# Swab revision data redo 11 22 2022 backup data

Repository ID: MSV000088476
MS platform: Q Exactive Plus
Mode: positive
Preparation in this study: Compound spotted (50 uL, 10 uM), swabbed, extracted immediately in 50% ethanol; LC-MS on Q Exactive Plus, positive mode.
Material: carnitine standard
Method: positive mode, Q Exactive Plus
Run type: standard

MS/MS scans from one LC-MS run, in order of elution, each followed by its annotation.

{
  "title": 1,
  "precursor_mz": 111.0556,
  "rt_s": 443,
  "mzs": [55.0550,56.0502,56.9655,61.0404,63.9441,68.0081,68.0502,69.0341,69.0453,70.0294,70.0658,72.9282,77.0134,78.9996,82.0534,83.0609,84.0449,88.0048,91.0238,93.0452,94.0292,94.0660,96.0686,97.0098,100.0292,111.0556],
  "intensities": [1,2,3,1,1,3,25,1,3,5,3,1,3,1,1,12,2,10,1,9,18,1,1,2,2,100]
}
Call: No confident match or formula.

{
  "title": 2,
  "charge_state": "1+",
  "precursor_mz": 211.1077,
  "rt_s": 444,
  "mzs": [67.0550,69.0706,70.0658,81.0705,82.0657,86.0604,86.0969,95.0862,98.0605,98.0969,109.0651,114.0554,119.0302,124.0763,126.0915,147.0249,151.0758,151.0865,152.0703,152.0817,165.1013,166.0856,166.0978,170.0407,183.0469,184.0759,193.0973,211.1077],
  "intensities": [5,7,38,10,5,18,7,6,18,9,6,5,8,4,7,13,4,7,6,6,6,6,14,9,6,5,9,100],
  "ann": ["C5H7+","C5H9+","C4H8N+","C6H9+","C5H8N+","C4H8NO+","C5H12N+","C7H11+","C5H8NO+","C6H12N+","C7H9O+","C5H8NO2+","","C7H10NO+","C7H12NO+","","C9H11O2+","C8H11N2O+","C8H10NO2+","","","C9H12NO2+","","","","","C10H13N2O2+","C10H15N2O3+ (precursor)"]
}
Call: Composition C10H15N2O3+; not identified further. (p = 0.98).
Structure candidates for C10H14N2O3 [M+H]+, most likely first: Cyclic-Pro-hyp, O=C1C2CC(O)CN2C(=O)C2CCCN12: 7%; Pelopurin A, O=C1C2CCCN2C(=O)C2(O)CCCN12: 6%; something else: 87%

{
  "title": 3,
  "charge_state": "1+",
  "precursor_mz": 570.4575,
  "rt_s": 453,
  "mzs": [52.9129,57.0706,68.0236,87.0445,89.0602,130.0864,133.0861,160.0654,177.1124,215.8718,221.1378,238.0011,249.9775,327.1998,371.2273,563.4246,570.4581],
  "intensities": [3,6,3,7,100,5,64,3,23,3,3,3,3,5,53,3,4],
  "ann": ["","C4H9+","","C4H7O2+","C4H9O2+","","C6H13O3+","","C8H17O4+","","","","","","C16H35O9+","","C29H64NO9+ (precursor)"]
}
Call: Likely formula C29H60O9 ([M+NH4]+, ion C29H64NO9+). Class: Organooxygen compounds. (p = 0.94).
Structure candidates for C29H60O9 [M+NH4]+, most likely first: CCCCCCCCCCCC(C)OCCOCCOCCOCCOCCOCCOCCOCCO: 26%; CCCCCCCCCCCCCOCCOCCOCCOCCOCCOCCOCCOCCO: 14%; CCCCCCCCCCC(CC)OCCOCCOCCOCCOCCOCCOCCOCCO (in silico): 4%; CCCCCCC(CCCCCC)OCCOCCOCCOCCOCCOCCOCCOCCO (in silico): 3%; something else: 53%

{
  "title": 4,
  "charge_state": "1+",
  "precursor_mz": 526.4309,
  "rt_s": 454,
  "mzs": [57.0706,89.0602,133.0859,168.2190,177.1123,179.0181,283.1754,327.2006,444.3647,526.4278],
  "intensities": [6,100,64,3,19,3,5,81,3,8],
  "ann": ["C4H9+","","","","","","C12H27O7+","C14H31O8+","","C27H60NO8+ (precursor)"]
}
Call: Likely formula C27H56O8 ([M+NH4]+, ion C27H60NO8+). (p = 0.98).
Structure candidates for C27H56O8 [M+NH4]+, most likely first: CCCCCCCCCCCCCOCCOCCOCCOCCOCCOCCOCCO: 19%; CCCCCCCCCCCC(C)OCCOCCOCCOCCOCCOCCOCCO (in silico): 10%; something else: 71%

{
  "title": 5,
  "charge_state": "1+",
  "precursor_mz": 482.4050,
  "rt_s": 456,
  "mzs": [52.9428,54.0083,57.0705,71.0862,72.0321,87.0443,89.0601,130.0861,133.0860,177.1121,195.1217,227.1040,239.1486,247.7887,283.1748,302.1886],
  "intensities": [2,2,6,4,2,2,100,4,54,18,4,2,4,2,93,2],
  "ann": ["","","C4H9+","","","","","","","","","","","","C12H27O7+",""]
}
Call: Likely formula C25H52O7 ([M+NH4]+, ion C25H56NO7+). Class: Organooxygen compounds. (p = 0.92).
Structure candidates for C25H52O7 [M+NH4]+, most likely first: CCCCCCCCCCCCCOCCOCCOCCOCCOCCOCCO: 28%; CCCCCCCCCCCC(C)OCCOCCOCCOCCOCCOCCO (in silico): 6%; something else: 66%

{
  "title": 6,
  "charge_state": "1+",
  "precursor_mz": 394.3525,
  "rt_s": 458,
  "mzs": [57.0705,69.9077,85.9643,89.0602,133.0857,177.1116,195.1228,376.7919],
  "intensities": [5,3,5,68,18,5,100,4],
  "ann": ["C4H9+","","","","","","C8H19O5+",""]
}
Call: Likely formula C21H44O5 ([M+NH4]+, ion C21H48NO5+). (p = 0.97).
Structure candidates for C21H44O5 [M+NH4]+, most likely first: 2-[2-[2-(2-tridecoxyethoxy)ethoxy]ethoxy]ethanol, CCCCCCCCCCCCCOCCOCCOCCOCCO: 13%; 2-[2-[2-(2-tridecan-7-yloxyethoxy)ethoxy]ethoxy]ethanol, CCCCCCC(CCCCCC)OCCOCCOCCOCCO: 6%; CCCCCCCCCCCC(C)OCCOCCOCCOCCO (in silico): 4%; something else: 77%

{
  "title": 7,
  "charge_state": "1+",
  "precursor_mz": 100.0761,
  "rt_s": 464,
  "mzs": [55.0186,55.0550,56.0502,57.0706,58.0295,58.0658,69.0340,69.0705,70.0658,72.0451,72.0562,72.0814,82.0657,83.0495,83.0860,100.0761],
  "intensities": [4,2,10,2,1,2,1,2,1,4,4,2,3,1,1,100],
  "ann": ["C3H3O+","C4H7+","C3H6N+","C4H9+","C2H4NO+","C3H8N+","C4H5O+","","C4H8N+","C3H6NO+","","C4H10N+","C5H8N+","C5H7O+","","C5H10NO+ (precursor)"]
}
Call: Composition C5H10NO+; not identified further. (p = 1.00)

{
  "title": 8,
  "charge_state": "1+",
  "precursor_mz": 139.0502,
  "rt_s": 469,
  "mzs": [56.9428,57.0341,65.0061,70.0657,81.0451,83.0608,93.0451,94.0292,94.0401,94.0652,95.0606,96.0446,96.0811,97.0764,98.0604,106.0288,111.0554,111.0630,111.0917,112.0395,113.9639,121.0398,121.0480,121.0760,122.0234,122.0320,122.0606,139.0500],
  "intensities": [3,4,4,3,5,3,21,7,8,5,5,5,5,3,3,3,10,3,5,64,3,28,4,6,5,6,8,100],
  "ann": ["","C3H5O+","","","C4H5N2+","C4H7N2+","C5H5N2+","C5H4NO+","","","C5H7N2+","C5H6NO+","","","","","C5H7N2O+","","","C5H6NO2+","","C6H5N2O+","","","C6H4NO2+","","","C6H7N2O2+ (precursor)"]
}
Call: Likely formula C6H6N2O2 ([M+H]+, ion C6H7N2O2+). (p = 0.77).
Structure candidates for C6H6N2O2 [M+H]+, most likely first: 2-aminonicotinic acid, Nc1ncccc1C(=O)O: 15%; 6-aminonicotinic acid, Nc1ccc(C(=O)O)cn1: 4%; something else: 81%

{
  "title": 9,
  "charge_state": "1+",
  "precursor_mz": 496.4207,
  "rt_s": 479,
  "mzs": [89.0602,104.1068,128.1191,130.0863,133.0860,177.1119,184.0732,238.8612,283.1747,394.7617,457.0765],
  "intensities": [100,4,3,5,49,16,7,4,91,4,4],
  "ann": ["","","","","","","","","C12H27O7+","",""]
}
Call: Likely formula C26H54O7 ([M+NH4]+, ion C26H58NO7+). Class: Organooxygen compounds. (p = 0.90).
Structure candidates for C26H54O7 [M+NH4]+, most likely first: 3,6,9,12,15,18-Hexaoxadotriacontan-1-ol, CCCCCCCCCCCCCCOCCOCCOCCOCCOCCOCCO: 30%; CCCCCCCCCCCCC(C)OCCOCCOCCOCCOCCOCCO (in silico): 7%; something else: 63%

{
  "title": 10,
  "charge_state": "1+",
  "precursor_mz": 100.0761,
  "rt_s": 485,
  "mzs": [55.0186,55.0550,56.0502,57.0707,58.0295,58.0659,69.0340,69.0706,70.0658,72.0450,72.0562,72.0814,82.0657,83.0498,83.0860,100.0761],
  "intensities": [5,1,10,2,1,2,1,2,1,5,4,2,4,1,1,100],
  "ann": ["C3H3O+","C4H7+","C3H6N+","C4H9+","C2H4NO+","C3H8N+","C4H5O+","","C4H8N+","C3H6NO+","","C4H10N+","C5H8N+","C5H7O+","","C5H10NO+ (precursor)"]
}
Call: Composition C5H10NO+; not identified further. (p = 1.00)

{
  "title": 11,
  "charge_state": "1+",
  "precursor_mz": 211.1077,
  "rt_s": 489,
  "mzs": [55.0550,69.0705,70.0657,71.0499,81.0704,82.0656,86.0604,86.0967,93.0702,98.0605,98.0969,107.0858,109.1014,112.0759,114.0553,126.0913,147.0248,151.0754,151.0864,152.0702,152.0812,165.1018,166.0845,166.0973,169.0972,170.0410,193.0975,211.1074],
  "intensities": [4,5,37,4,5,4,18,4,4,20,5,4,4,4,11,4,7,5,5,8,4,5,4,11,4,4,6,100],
  "ann": ["C4H7+","C5H9+","C4H8N+","C4H7O+","C6H9+","C5H8N+","C4H8NO+","C5H12N+","C7H9+","C5H8NO+","C6H12N+","C8H11+","C8H13+","C6H10NO+","C5H8NO2+","C7H12NO+","","C9H11O2+","C8H11N2O+","C8H10NO2+","","C9H13N2O+","","","C8H13N2O2+","","C10H13N2O2+","C10H15N2O3+ (precursor)"]
}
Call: Likely formula C10H14N2O3 ([M+H]+, ion C10H15N2O3+). (p = 0.73).
Structure candidates for C10H14N2O3 [M+H]+, most likely first: Cyclic-Pro-hyp, O=C1C2CC(O)CN2C(=O)C2CCCN12: 26%; Pelopurin A, O=C1C2CCCN2C(=O)C2(O)CCCN12: 11%; C=CCC1C(=O)N2CCCC2C(=O)N1O: 5%; O=C1C2C(O)CCN2C(=O)C2CCCN12 (in silico): 3%; something else: 55%

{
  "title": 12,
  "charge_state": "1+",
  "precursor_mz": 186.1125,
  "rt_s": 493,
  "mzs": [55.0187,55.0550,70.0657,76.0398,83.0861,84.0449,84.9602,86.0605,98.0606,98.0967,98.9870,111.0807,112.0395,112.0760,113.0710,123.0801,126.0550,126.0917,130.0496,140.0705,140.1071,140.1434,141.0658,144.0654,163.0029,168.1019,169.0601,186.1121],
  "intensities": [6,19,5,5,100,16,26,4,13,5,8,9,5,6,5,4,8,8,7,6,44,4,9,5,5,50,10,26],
  "ann": ["C3H3O+","C4H7+","C4H8N+","C2H6NO2+","C6H11+","C4H6NO+","","C4H8NO+","C5H8NO+","C6H12N+","","C7H11O+","C5H6NO2+","C6H10NO+","","C8H11O+","C6H8NO2+","C7H12NO+","C5H8NO3+","C7H10NO2+","C8H14NO+","","","C6H10NO3+","","C9H14NO2+","","C9H16NO3+ (precursor)"]
}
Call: Composition C9H16NO3+; not identified further. (p = 1.00)

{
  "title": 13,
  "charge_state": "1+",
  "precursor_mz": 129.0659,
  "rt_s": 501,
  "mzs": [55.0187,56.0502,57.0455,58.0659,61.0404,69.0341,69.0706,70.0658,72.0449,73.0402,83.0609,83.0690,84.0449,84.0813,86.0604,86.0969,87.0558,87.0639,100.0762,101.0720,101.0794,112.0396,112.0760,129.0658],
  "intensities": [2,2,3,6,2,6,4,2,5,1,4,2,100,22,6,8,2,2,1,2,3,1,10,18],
  "ann": ["","","","C3H8N+","","C4H5O+","","","C3H6NO+","","","","C4H6NO+","","C4H8NO+","","","","","","","","","C5H9N2O2+ (precursor)"]
}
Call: Composition C5H9N2O2+; not identified further. Class: Carboxylic acids and derivatives. (p = 1.00).
Structure candidates for C5H10N2O3 [M+H-H2O]+, most likely first: Glutamine, NC(=O)CCC(N)C(=O)O: 30%; 2-acetamido-3-aminopropanoic acid, CC(=O)NC(CN)C(=O)O: 6%; something else: 64%

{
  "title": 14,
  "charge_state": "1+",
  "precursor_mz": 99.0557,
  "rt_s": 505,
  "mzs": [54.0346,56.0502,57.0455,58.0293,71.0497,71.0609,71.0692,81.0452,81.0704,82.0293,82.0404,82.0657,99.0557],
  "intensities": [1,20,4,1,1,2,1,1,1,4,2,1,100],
  "ann": ["","C3H6N+","C2H5N2+","","","C3H7N2+","","C4H5N2+","","C4H4NO+","","","C4H7N2O+ (precursor)"]
}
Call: Composition C4H7N2O+; not identified further. (p = 1.00)

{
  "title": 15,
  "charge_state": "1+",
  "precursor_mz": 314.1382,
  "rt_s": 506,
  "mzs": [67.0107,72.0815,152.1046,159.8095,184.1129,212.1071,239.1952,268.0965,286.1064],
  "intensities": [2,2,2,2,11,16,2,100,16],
  "ann": ["","","","","C13H14N+","C14H14NO+","","C16H14NO3+","C16H16NO4+"]
}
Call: Best structure, with high confidence: Coumarin 314, CCOC(=O)c1cc2cc3c4c(c2oc1=O)CCCN4CCC3 (C18H19NO4, [M+H]+). (p = 0.90).
Structure candidates for C18H19NO4 [M+H]+, most likely first: Coumarin 314, CCOC(=O)c1cc2cc3c4c(c2oc1=O)CCCN4CCC3: 90%; something else: 10%

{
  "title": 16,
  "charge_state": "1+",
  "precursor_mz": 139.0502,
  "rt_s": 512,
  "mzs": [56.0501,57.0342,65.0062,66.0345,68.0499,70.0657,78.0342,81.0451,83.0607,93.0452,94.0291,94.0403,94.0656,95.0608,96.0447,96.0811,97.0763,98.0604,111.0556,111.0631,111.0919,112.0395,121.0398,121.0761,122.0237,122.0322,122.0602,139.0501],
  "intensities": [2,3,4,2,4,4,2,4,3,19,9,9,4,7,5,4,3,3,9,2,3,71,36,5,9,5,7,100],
  "ann": ["","","","","C4H6N+","","","C4H5N2+","","C5H5N2+","C5H4NO+","","","C5H7N2+","C5H6NO+","","","","C5H7N2O+","","","C5H6NO2+","C6H5N2O+","","C6H4NO2+","","","C6H7N2O2+ (precursor)"]
}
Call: Likely formula C6H6N2O2 ([M+H]+, ion C6H7N2O2+). (p = 0.78).
Structure candidates for C6H6N2O2 [M+H]+, most likely first: 2-aminonicotinic acid, Nc1ncccc1C(=O)O: 15%; 6-aminonicotinic acid, Nc1ccc(C(=O)O)cn1: 4%; something else: 81%

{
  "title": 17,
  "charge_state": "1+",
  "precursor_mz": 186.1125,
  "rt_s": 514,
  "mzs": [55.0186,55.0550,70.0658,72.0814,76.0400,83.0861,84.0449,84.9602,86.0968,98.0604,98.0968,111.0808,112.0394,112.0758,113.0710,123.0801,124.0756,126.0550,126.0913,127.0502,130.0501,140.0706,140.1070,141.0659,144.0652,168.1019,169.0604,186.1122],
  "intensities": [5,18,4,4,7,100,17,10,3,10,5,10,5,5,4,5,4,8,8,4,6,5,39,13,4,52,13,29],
  "ann": ["C3H3O+","C4H7+","","","C2H6NO2+","C6H11+","C4H6NO+","","","C5H8NO+","C6H12N+","C7H11O+","C5H6NO2+","C6H10NO+","","C8H11O+","","C6H8NO2+","C7H12NO+","","C5H8NO3+","C7H10NO2+","C8H14NO+","","C6H10NO3+","C9H14NO2+","","C9H16NO3+ (precursor)"]
}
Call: Composition C9H16NO3+; not identified further. (p = 1.00)

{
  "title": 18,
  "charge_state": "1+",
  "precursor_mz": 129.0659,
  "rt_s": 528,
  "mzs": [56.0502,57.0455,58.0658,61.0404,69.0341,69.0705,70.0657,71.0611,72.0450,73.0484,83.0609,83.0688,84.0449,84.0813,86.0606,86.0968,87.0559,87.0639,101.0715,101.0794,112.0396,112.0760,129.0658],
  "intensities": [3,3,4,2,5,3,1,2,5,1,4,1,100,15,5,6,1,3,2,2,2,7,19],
  "ann": ["","","","","C4H5O+","","","","C3H6NO+","","C4H7N2+","","C4H6NO+","","C4H8NO+","","","","","","","","C5H9N2O2+ (precursor)"]
}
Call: Composition C5H9N2O2+; not identified further. (p = 1.00).
Structure candidates for C5H10N2O3 [M+H-H2O]+, most likely first: Glutamine, NC(=O)CCC(N)C(=O)O: 30%; 2-acetamido-3-aminopropanoic acid, CC(=O)NC(CN)C(=O)O: 6%; something else: 64%

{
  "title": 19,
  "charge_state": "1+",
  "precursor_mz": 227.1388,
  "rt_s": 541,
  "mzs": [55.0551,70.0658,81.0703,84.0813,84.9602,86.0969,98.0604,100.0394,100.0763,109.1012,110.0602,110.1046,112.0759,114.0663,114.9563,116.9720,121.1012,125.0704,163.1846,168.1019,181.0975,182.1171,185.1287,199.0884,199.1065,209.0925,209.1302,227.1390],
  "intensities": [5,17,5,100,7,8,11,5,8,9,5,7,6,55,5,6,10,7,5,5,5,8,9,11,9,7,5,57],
  "ann": ["C4H7+","C4H8N+","C6H9+","C5H10N+","","C5H12N+","C5H8NO+","C4H6NO2+","C5H10NO+","C8H13+","C6H8NO+","","C6H10NO+","","","","C9H13+","C6H9N2O+","","C9H14NO2+","C9H13N2O2+","C10H16NO2+","C9H17N2O2+","","","","","C11H19N2O3+ (precursor)"]
}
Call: Composition C11H19N2O3+; not identified further. Class: Carboxylic acids and derivatives. (p = 0.92)

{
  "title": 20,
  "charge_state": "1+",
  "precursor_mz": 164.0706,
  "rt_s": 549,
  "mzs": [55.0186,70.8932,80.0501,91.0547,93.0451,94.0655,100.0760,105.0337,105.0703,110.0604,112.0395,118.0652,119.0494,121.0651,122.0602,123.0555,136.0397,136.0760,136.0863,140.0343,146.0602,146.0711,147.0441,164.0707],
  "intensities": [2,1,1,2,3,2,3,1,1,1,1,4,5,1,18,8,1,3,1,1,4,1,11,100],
  "ann": ["C3H3O+","","C5H6N+","C7H7+","","C6H8N+","","","","","C5H6NO2+","C8H8N+","C8H7O+","C8H9O+","C7H8NO+","","","C8H10NO+","","","C9H8NO+","","C9H7O2+","C9H10NO2+ (precursor)"]
}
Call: Composition C9H10NO2+; not identified further. (p = 0.98)
